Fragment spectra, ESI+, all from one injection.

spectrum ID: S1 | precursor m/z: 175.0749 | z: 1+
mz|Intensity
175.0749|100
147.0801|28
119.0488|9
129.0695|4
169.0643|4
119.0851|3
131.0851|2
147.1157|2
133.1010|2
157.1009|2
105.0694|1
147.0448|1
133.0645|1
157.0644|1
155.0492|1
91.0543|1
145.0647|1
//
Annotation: The ion is C11H11O2+. Retention 339 s.
Peaks: m/z 175.0749 precursor | m/z 147.0801 C10H11O+ (CO lost) | m/z 131.0851 C10H11+ (CO2 lost) | m/z 129.0695 C10H9+ (CH2O2 lost) | m/z 119.0851 C9H11+ (C2O2 lost) | m/z 119.0488 C8H7O+ (C3H4O lost) | m/z 105.0694 C8H9+ (C3H2O2 lost)

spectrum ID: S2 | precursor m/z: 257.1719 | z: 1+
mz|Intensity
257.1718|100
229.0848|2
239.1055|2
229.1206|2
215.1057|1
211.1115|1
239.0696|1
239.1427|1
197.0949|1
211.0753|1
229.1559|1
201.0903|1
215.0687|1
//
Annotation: Unassigned. Retention 381 s.

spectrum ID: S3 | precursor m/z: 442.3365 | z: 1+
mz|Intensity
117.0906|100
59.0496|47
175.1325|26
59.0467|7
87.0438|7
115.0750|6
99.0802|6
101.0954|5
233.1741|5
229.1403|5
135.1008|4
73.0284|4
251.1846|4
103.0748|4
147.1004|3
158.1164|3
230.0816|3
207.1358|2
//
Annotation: [M+NH4]+ of C21H44O8: PPG (7), CC(O)COC(C)COC(C)COC(C)COC(C)COC(C)COC(C)CO, or an isomer much like it. Class: Organooxygen compounds. Retention 386 s.
Chance of each structure for C21H44O8 [M+NH4]+: PPG (7), CC(O)COC(C)COC(C)COC(C)COC(C)COC(C)COC(C)CO 0.50 | CC(O)COCC(C)OCC(C)OCC(C)OCC(C)OCC(C)OCC(C)O 0.06 | other 0.44
Peaks: m/z 233.1741 C12H25O4+ | m/z 175.1325 C9H19O3+ | m/z 135.1008 C6H15O3+ | m/z 117.0906 C6H13O2+ | m/z 115.0750 C6H11O2+ | m/z 101.0954 C6H13O+ | m/z 99.0802 C6H11O+ | m/z 87.0438 C4H7O2+ | m/z 59.0496 C3H7O+

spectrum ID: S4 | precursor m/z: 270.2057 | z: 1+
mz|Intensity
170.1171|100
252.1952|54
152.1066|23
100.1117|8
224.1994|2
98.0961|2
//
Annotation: Likely formula C15H27NO3 ([M+H]+, ion C15H28NO3+). Retention 396 s.
Peaks: m/z 252.1952 C15H26NO2+ (H2O lost) | m/z 170.1171 C9H16NO2+ | m/z 152.1066 C9H14NO+ | m/z 100.1117 C6H14N+

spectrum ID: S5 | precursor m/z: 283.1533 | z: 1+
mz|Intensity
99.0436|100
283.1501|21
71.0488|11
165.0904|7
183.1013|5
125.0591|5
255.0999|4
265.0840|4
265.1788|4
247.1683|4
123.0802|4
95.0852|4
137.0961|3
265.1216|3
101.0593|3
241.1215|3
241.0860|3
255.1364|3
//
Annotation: The ion is C15H23O5+. Retention 420 s.
Peaks: m/z 283.1501 precursor | m/z 183.1013 C10H15O3+ | m/z 165.0904 C10H13O2+ | m/z 125.0591 C7H9O2+ | m/z 99.0436 C5H7O2+ | m/z 71.0488 C4H7O+

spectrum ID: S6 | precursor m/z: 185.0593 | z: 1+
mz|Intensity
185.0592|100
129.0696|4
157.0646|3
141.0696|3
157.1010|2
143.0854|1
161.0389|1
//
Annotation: The ion is C12H9O2+. Retention 490 s.
Peaks: m/z 185.0592 precursor | m/z 157.0646 C11H9O+ (CO lost) | m/z 141.0696 C11H9+ (CO2 lost) | m/z 129.0696 C10H9+ (C2O2 lost)

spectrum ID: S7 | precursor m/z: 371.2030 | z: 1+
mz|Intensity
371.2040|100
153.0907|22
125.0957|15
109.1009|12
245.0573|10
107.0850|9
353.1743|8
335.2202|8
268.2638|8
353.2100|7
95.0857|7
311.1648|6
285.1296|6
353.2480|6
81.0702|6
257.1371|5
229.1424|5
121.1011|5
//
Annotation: Likely formula C17H32O7 ([M+Na]+, ion C17H32NaO7+). This ion alone may not settle the call. Retention 504 s.
Peaks: m/z 371.2040 precursor | m/z 285.1296 C12H22NaO6+ (C5H10O lost) | m/z 257.1371 C13H21O5+ | m/z 229.1424 C12H21O4+ | m/z 153.0907 C9H13O2+ | m/z 125.0957 C8H13O+ | m/z 121.1011 C9H13+ | m/z 109.1009 C8H13+ | m/z 107.0850 C8H11+ | m/z 95.0857 C7H11+ | m/z 81.0702 C6H9+

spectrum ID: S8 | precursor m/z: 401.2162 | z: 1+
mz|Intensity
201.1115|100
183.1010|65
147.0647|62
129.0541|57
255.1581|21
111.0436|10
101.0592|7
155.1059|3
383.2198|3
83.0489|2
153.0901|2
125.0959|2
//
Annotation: The ion is C20H33O8+. Class: Carboxylic acids and derivatives. Retention 516 s.
Peaks: m/z 255.1581 C14H23O4+ | m/z 201.1115 C10H17O4+ | m/z 183.1010 C10H15O3+ | m/z 147.0647 C6H11O4+ | m/z 129.0541 C6H9O3+ | m/z 111.0436 C6H7O2+ | m/z 101.0592 C5H9O2+

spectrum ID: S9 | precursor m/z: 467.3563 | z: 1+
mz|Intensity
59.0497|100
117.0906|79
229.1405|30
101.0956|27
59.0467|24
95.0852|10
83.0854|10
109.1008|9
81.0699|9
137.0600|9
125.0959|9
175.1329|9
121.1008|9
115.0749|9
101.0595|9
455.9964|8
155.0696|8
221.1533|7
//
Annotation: The ion is C24H51O8+. This ion alone may not settle the call. Retention 539 s.
Peaks: m/z 221.1533 C14H21O2+ | m/z 175.1329 C9H19O3+ | m/z 155.0696 C8H11O3+ | m/z 137.0600 C8H9O2+ | m/z 125.0959 C8H13O+ | m/z 121.1008 C9H13+ | m/z 117.0906 C6H13O2+ | m/z 115.0749 C6H11O2+ | m/z 109.1008 C8H13+ | m/z 101.0956 C6H13O+ | m/z 101.0595 C5H9O2+ | m/z 95.0852 C7H11+ | m/z 83.0854 C6H11+ | m/z 81.0699 C6H9+ | m/z 59.0497 C3H7O+

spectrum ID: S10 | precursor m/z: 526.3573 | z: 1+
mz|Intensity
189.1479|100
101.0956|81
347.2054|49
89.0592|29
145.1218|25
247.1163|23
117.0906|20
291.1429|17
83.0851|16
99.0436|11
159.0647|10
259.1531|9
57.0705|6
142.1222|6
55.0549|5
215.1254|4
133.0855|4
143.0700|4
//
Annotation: Likely formula C25H48O10 ([M+NH4]+, ion C25H52NO10+). Retention 551 s.
Chance of each structure for C25H48O10 [M+NH4]+: bis[2-[2-(2-butoxyethoxy)ethoxy]ethyl] pentanedioate, CCCCOCCOCCOCCOC(=O)CCCC(=O)OCCOCCOCCOCCCC 0.34 | CCCCOCCOCCOCCOC(=O)CCC(CCOCCOCCOCCCC)C(=O)O 0.03 | other 0.63
Peaks: m/z 259.1531 C13H23O5+ | m/z 247.1163 C11H19O6+ | m/z 189.1479 C10H21O3+ | m/z 159.0647 C7H11O4+ | m/z 145.1218 C8H17O2+ | m/z 143.0700 C7H11O3+ | m/z 133.0855 C6H13O3+ | m/z 117.0906 C6H13O2+ | m/z 101.0956 C6H13O+ | m/z 99.0436 C5H7O2+ | m/z 89.0592 C4H9O2+ | m/z 83.0851 C6H11+ | m/z 57.0705 C4H9+ | m/z 55.0549 C4H7+

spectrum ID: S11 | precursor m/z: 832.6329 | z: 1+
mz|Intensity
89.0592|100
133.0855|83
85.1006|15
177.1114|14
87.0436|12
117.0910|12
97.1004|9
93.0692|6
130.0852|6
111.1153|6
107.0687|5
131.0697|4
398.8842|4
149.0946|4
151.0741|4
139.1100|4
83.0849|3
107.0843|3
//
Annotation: Likely formula C42H86O14 ([M+NH4]+, ion C42H90NO14+). Class: Organooxygen compounds. Retention 663 s.
Chance of each structure for C42H86O14 [M+NH4]+: CCCCCCCCCCCCCCCCOCCOCCOCCOCCOCCOCCOCCOCCOCCOCCOCCOCCOCCO 0.30 | other 0.70
Peaks: m/z 177.1114 C8H17O4+ | m/z 133.0855 C6H13O3+ | m/z 117.0910 C6H13O2+ | m/z 97.1004 C7H13+ | m/z 93.0692 C7H9+ | m/z 89.0592 C4H9O2+ | m/z 87.0436 C4H7O2+ | m/z 85.1006 C6H13+

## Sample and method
Source given for the study: environmental samples
MS platform: LTQ Orbitrap Elite
Material: sea spray aerosol on filter
Study: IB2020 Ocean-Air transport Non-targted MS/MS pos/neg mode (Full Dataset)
